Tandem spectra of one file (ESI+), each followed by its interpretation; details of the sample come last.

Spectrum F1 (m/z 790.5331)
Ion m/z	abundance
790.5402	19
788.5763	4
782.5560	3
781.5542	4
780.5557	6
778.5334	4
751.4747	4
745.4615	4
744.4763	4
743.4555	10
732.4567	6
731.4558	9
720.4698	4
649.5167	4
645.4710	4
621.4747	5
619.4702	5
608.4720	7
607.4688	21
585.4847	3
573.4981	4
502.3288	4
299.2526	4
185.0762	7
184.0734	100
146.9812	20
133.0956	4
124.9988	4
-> Ion formula C43H78NNaO8P+; adduct and structure open. Likely class: Glycerophospholipids. (p = 0.91). Retention 13.1 min.
Fragment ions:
- 146.9812 = C2H5NaO4P+
- 732.4567 = C39H68NNaO8P+ loss of C4H10
- 790.5402 = precursor

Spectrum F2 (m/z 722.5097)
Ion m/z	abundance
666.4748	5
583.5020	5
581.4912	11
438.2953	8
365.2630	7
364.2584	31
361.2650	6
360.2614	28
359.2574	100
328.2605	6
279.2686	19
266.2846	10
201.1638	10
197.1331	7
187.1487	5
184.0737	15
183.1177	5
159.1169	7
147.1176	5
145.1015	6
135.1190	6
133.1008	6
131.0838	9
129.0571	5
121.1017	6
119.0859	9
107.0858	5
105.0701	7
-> Ion formula C41H73NO7P+; adduct and structure open. Likely class: Glycerophospholipids. (p = 1.00). Retention 13.2 min.
Fragment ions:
- 105.0701 = C8H9+
- 107.0858 = C8H11+
- 119.0859 = C9H11+
- 121.1017 = C9H13+
- 133.1008 = C10H13+
- 145.1015 = C11H13+
- 159.1169 = C12H15+
- 184.0737 = C5H15NO4P+
- 187.1487 = C14H19+
- 197.1331 = C15H17+
- 201.1638 = C15H21+
- 266.2846 = C18H36N+
- 279.2686 = C19H35O+
- 359.2574 = C23H35O3+
- 364.2584 = C18H39NO4P+
- 438.2953 = C21H45NO6P+
- 581.4912 = C39H65O3+

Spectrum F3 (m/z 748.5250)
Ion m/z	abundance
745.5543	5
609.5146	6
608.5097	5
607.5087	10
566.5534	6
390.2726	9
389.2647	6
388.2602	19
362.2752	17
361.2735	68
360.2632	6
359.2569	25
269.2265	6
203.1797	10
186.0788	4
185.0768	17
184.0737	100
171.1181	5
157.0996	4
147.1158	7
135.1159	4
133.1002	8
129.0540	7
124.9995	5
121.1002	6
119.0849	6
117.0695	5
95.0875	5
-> Ion formula C43H75NO7P+; adduct and structure open. Likely class: Glycerophospholipids. (p = 1.00). Retention 13.2 min.
Fragment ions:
- 117.0695 = C9H9+
- 119.0849 = C9H11+
- 121.1002 = C9H13+
- 124.9995 = C2H6O4P+
- 129.0540 = C6H9O3+
- 133.1002 = C10H13+
- 135.1159 = C10H15+
- 147.1158 = C11H15+
- 184.0737 = C5H15NO4P+
- 203.1797 = C15H23+
- 269.2265 = C20H29+
- 359.2569 = C23H35O3+
- 361.2735 = C23H37O3+
- 607.5087 = C41H67O3+

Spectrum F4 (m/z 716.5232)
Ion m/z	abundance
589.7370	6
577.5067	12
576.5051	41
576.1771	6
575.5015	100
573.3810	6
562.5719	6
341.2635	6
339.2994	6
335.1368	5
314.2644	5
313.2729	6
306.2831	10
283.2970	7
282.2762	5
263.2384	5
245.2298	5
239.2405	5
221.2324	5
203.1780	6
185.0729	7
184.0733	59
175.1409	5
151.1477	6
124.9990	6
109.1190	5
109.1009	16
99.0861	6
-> Ion formula C39H75NO8P+; adduct and structure open. Likely class: Glycerophospholipids. (p = 1.00). Retention 13.4 min.
Fragment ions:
- 109.1009 = C8H13+
- 124.9990 = C2H6O4P+
- 151.1477 = C11H19+
- 184.0733 = C5H15NO4P+
- 203.1780 = C15H23+
- 313.2729 = C19H37O3+
- 575.5015 = C37H67O4+

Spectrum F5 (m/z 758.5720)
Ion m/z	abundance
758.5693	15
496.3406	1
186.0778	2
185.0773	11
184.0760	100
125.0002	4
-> Lipid PC 34:2 (C42H80NO8P, [M+H]+); chains and positions are not fixed. (p = 0.97). Retention 13.4 min.
Fragment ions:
- 184.0760 = C12H10NO+
- 758.5693 = precursor

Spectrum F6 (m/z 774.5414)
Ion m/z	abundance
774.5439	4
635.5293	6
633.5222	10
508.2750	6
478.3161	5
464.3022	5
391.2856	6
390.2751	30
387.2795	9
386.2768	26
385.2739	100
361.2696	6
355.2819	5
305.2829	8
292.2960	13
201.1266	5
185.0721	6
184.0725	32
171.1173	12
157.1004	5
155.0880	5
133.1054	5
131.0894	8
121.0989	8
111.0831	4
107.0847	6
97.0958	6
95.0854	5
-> Ion formula C45H77NO7P+; adduct and structure open. Likely class: Glycerophospholipids. (p = 1.00). Retention 13.4 min.
Fragment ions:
- 95.0854 = C7H11+
- 107.0847 = C8H11+
- 157.1004 = C12H13+
- 171.1173 = C13H15+
- 184.0725 = C5H15NO4P+
- 201.1266 = C14H17O+
- 305.2829 = C21H37O+
- 355.2819 = C21H39O4+
- 385.2739 = C25H37O3+
- 390.2751 = C20H41NO4P+
- 633.5222 = C43H69O3+
- 774.5439 = precursor

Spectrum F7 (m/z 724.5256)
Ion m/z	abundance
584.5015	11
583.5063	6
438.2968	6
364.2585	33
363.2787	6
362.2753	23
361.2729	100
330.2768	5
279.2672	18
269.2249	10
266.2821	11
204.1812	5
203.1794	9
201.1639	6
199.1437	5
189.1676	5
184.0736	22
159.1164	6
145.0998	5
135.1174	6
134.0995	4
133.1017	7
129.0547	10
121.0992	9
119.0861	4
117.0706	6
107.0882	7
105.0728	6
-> Ion formula C41H75NO7P+; adduct and structure open. Likely class: Glycerophospholipids. (p = 1.00). Retention 13.4 min.
Fragment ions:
- 117.0706 = C9H9+
- 119.0861 = C9H11+
- 129.0547 = C6H9O3+
- 133.1017 = C10H13+
- 135.1174 = C10H15+
- 159.1164 = C12H15+
- 184.0736 = C5H15NO4P+
- 201.1639 = C15H21+
- 203.1794 = C15H23+
- 266.2821 = C18H36N+
- 269.2249 = C20H29+
- 279.2672 = C19H35O+
- 330.2768 = C22H36NO+
- 361.2729 = C23H37O3+
- 364.2585 = C18H39NO4P+
- 438.2968 = C21H45NO6P+
- 583.5063 = C39H67O3+
- 584.5015 = C38H66NO3+

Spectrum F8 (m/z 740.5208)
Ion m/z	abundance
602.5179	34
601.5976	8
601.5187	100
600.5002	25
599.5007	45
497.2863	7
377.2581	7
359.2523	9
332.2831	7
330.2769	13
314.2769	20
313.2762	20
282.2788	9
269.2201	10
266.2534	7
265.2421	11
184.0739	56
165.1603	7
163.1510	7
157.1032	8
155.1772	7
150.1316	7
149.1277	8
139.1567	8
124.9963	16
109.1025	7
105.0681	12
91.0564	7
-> Ion formula C41H75NO8P+; adduct and structure open. (p = 0.99). Retention 13.4 min.
Fragment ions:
- 184.0739 = C5H15NO4P+
- 282.2788 = C18H36NO+
- 313.2762 = C22H35N+•
- 330.2769 = C22H36NO+
- 599.5007 = C39H67O4+
- 600.5002 = C38H66NO4+
- 601.5187 = C39H69O4+

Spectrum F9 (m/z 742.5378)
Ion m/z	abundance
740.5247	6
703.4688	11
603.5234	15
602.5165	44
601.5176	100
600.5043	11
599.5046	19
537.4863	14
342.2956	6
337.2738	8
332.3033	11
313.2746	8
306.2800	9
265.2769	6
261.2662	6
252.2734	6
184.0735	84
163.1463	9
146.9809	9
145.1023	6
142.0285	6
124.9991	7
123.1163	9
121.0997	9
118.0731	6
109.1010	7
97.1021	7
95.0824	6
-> Ion formula C41H77NO8P+; adduct and structure open. Likely class: Glycerophospholipids. (p = 0.99). Retention 13.5 min.
Fragment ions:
- 109.1010 = C8H13+
- 123.1163 = C9H15+
- 124.9991 = C2H6O4P+
- 184.0735 = C5H15NO4P+
- 306.2800 = C20H36NO+
- 313.2746 = C19H37O3+
- 337.2738 = C21H37O3+
- 537.4863 = C34H65O4+
- 599.5046 = C39H67O4+
- 601.5176 = C39H69O4+

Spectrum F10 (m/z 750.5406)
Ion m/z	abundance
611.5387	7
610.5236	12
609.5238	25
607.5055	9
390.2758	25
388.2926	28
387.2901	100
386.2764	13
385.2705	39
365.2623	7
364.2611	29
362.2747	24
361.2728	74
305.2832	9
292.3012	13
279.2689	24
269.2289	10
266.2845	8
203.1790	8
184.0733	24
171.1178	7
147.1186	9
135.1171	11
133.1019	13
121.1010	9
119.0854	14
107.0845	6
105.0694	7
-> Ion formula C43H77NO7P+; adduct and structure open. (p = 0.98). Retention 13.5 min.
Fragment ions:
- 105.0694 = C8H9+
- 107.0845 = C8H11+
- 119.0854 = C9H11+
- 121.1010 = C9H13+
- 133.1019 = C10H13+
- 135.1171 = C10H15+
- 184.0733 = C5H15NO4P+
- 203.1790 = C15H23+
- 266.2845 = C18H36N+
- 279.2689 = C19H35O+
- 305.2832 = C21H37O+
- 361.2728 = C23H37O3+
- 387.2901 = C25H39O3+
- 609.5238 = C41H69O3+
- 611.5387 = C41H71O3+

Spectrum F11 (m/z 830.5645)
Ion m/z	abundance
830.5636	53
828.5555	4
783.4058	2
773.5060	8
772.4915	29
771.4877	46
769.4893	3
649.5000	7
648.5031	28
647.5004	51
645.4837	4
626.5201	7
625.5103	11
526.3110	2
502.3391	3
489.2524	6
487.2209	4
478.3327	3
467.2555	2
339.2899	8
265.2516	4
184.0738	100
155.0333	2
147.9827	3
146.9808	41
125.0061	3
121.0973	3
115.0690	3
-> Ion formula C46H82NNaO8P+; adduct and structure open. Likely class: Glycerophospholipids. (p = 0.94). Retention 13.5 min.
Fragment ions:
- 146.9808 = C2H5NaO4P+
- 265.2516 = C18H33O+
- 339.2899 = C21H39O3+
- 626.5201 = C35H74NNaO4P+
- 771.4877 = C43H73NaO8P+ loss of C3H9N
- 772.4915 = C42H72NNaO8P+ loss of C4H10
- 773.5060 = C43H75NaO8P+ loss of C3H7N
- 830.5636 = precursor

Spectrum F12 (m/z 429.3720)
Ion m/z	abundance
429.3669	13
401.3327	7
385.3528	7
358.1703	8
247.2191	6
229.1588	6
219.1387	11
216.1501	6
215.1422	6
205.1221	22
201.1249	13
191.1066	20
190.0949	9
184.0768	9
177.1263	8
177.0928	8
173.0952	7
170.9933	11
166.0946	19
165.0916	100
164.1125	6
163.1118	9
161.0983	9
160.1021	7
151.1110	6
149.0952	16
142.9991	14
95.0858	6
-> Ion formula C29H49O2+; adduct and structure open. (p = 0.98). Retention 13.6 min.
Fragment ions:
- 95.0858 = C7H11+
- 149.0952 = C10H13O+
- 151.1110 = C10H15O+
- 163.1118 = C11H15O+
- 165.0916 = C10H13O2+
- 173.0952 = C12H13O+
- 177.1263 = C12H17O+
- 191.1066 = C12H15O2+
- 205.1221 = C13H17O2+
- 215.1422 = C15H19O+
- 219.1387 = C14H19O2+
- 229.1588 = C16H21O+
- 429.3669 = precursor

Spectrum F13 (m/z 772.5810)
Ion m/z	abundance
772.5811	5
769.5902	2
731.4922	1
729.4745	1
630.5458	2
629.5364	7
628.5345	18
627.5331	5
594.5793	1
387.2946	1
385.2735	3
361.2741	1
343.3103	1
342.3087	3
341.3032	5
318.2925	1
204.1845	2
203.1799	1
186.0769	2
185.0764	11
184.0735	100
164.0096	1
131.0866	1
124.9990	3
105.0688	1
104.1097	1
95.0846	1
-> Ion formula C43H83NO8P+; adduct and structure open. Likely class: Glycerophospholipids. (p = 0.99). Retention 13.7 min.
Fragment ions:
- 184.0735 = C5H15NO4P+
- 341.3032 = C21H41O3+
- 627.5331 = C41H71O4+
- 772.5811 = precursor

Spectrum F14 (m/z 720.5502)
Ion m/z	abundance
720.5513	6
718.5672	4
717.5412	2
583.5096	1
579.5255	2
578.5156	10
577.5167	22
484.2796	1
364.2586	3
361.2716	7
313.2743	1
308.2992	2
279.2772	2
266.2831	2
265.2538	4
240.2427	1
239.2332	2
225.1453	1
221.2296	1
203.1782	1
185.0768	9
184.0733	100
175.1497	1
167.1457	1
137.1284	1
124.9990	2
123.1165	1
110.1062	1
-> Level 3: PC 31:0 | C39H78NO8P | [M+H]+. Only the total of carbons and double bonds is known. Retention 13.7 min.
Fragment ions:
- 184.0733 = C5H15NO4P+
- 361.2716 = C23H37O3+
- 577.5167 = C37H69O4+
- 578.5156 = C36H68NO4+
- 720.5513 = precursor

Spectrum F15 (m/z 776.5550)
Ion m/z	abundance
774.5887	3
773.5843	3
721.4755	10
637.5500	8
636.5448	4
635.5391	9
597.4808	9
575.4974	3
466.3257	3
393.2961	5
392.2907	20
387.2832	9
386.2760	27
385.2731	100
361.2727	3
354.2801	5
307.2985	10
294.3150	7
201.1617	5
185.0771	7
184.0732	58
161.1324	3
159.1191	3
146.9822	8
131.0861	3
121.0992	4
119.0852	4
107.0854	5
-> Ion formula C45H79NO7P+; adduct and structure open. Likely class: Glycerophospholipids. (p = 1.00). Retention 13.7 min.
Fragment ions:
- 107.0854 = C8H11+
- 119.0852 = C9H11+
- 184.0732 = C5H15NO4P+
- 294.3150 = C20H40N+
- 307.2985 = C21H39O+
- 354.2801 = C24H36NO+
- 385.2731 = C25H37O3+
- 392.2907 = C20H43NO4P+
- 635.5391 = C43H71O3+
- 637.5500 = C43H73O3+

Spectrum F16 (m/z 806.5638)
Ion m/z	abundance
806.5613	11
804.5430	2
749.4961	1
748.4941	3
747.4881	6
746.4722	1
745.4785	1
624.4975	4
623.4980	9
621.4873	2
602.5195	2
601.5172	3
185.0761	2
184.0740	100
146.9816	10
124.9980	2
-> C46H81NO8P+; most likely C46H80NO8P as [M+H]+. No structure assigned. (p = 0.92). Retention 13.8 min.
Fragment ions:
- 184.0740 = C5H15NO4P+
- 806.5613 = precursor

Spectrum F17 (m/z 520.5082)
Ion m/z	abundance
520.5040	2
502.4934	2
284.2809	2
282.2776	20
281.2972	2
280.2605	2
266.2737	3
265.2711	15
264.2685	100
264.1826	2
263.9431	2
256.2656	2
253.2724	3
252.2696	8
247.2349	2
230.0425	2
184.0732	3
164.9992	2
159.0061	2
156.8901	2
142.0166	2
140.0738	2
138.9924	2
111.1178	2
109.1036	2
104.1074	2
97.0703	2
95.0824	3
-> [M+H-H2O]+ of Cer 18:1;O2/16:0, C34H67NO3 (rule-based lipid annotation). Retention 13.8 min.
Fragment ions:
- 252.2696 = C17H34N+
- 264.2685 = C18H34N+
- 282.2776 = C18H36NO+
- 520.5040 = precursor

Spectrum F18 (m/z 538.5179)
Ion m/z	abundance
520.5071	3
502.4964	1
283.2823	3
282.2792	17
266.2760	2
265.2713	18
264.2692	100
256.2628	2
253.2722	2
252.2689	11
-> Cer 18:1;O2/16:0, C34H67NO3, [M+H]+; ceramide by its class-specific fragments. Double-bond positions are not determined. Retention 13.8 min.
Fragment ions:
- 252.2689 = C17H34N+
- 264.2692 = C18H34N+
- 282.2792 = C18H36NO+

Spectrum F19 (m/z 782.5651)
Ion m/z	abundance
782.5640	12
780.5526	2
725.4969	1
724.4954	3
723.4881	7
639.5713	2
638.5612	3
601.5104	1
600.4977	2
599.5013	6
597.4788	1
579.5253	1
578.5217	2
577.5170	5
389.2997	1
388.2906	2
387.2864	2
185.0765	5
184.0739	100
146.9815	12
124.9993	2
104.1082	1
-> Ion formula C42H82NNaO8P+; adduct and structure open. Likely class: Glycerophospholipids. (p = 0.97). Retention 13.9 min.
Fragment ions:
- 146.9815 = C2H5NaO4P+
- 723.4881 = C39H73NaO8P+ loss of C3H9N
- 782.5640 = precursor

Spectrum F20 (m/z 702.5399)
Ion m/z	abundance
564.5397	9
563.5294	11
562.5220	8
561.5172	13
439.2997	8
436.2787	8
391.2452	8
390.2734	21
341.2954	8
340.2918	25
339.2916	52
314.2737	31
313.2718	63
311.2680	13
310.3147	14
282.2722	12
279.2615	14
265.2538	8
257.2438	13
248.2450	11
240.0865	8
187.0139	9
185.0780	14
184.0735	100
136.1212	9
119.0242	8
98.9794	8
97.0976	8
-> Ion formula C39H77NO7P+; adduct and structure open. Likely class: Glycerophospholipids. (p = 0.95). Retention 14.0 min.
Fragment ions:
- 184.0735 = C5H15NO4P+
- 187.0139 = C7H8O4P+
- 313.2718 = C19H37O3+
- 339.2916 = C24H37N+•
- 390.2734 = C20H41NO4P+
- 436.2787 = C21H43NO6P+

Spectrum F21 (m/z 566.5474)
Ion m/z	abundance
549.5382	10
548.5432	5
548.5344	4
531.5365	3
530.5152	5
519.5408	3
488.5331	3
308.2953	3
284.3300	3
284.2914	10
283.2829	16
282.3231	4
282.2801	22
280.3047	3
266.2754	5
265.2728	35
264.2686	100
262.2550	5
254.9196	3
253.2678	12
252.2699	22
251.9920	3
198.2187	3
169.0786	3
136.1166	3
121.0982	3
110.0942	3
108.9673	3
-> ceramide; Cer 18:1;O2/18:0; C36H71NO3; [M+H]+. Retention 14.2 min.
Fragment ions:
- 264.2686 = C18H34N+
- 282.2801 = C18H36NO+

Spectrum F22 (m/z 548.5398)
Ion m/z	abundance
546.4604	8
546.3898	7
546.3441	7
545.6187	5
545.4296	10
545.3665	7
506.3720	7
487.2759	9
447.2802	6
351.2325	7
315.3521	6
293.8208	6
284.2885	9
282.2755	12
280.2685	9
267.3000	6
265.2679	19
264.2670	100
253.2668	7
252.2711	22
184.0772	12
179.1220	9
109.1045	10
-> Cer 18:1;O2/18:0, C36H71NO3, [M+H-H2O]+; ceramide by its class-specific fragments. Retention 14.2 min.
Fragment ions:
- 264.2670 = C18H34N+

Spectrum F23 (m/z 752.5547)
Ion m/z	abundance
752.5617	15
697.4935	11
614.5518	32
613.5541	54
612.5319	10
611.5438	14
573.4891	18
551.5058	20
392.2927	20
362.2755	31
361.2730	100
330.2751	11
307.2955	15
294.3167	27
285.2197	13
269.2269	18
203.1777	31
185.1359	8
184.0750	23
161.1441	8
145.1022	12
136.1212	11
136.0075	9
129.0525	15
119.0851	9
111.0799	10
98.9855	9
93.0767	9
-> Ion formula C43H79NO7P+; adduct and structure open. Likely class: Glycerophospholipids. (p = 0.95). Retention 14.3 min.
Fragment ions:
- 111.0799 = C7H11O+
- 119.0851 = C9H11+
- 184.0750 = C12H10NO+
- 203.1777 = C15H23+
- 269.2269 = C20H29+
- 285.2197 = C20H29O+
- 294.3167 = C20H40N+
- 361.2730 = C23H37O3+
- 612.5319 = C40H70NO3+
- 613.5541 = C41H73O3+
- 614.5518 = C40H72NO3+
- 752.5617 = precursor

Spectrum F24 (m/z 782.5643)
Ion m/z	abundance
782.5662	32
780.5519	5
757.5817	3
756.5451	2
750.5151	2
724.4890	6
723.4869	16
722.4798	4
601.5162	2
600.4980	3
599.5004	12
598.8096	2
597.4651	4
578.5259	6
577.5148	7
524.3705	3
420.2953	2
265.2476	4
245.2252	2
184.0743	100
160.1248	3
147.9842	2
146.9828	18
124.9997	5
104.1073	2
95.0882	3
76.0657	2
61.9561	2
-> Ion formula C42H82NNaO8P+; adduct and structure open. Likely class: Glycerophospholipids. (p = 0.97). Retention 14.5 min.
Fragment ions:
- 146.9828 = C4H4O4P+
- 184.0743 = C12H10NO+
- 782.5662 = precursor

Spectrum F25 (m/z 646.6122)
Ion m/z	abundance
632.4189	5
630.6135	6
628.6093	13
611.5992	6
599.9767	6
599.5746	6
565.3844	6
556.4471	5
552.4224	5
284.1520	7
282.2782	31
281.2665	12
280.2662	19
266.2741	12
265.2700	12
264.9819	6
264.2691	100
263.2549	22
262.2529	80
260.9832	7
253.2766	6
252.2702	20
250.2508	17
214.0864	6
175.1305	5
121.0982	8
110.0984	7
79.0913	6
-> Cer 42:3;O2, C42H79NO3, [M+H]+; ceramide by its class-specific fragments. Sum composition; the individual chains are not resolved. Retention 14.7 min.
Fragment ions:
- 250.2508 = C17H32N+
- 262.2529 = C18H32N+
- 264.2691 = C18H34N+
- 282.2782 = C18H36NO+
- 599.5746 = C41H75O2+ loss of CH5NO

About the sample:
Sample origin: Mus musculus
Acquired on: maXis
Preparation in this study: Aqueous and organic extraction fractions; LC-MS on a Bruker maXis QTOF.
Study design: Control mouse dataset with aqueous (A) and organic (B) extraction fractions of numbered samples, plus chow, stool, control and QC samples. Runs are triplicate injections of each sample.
Sample metadata: extract: aqueous
Dataset: Mouse dataset
Tags: Mouse
Repository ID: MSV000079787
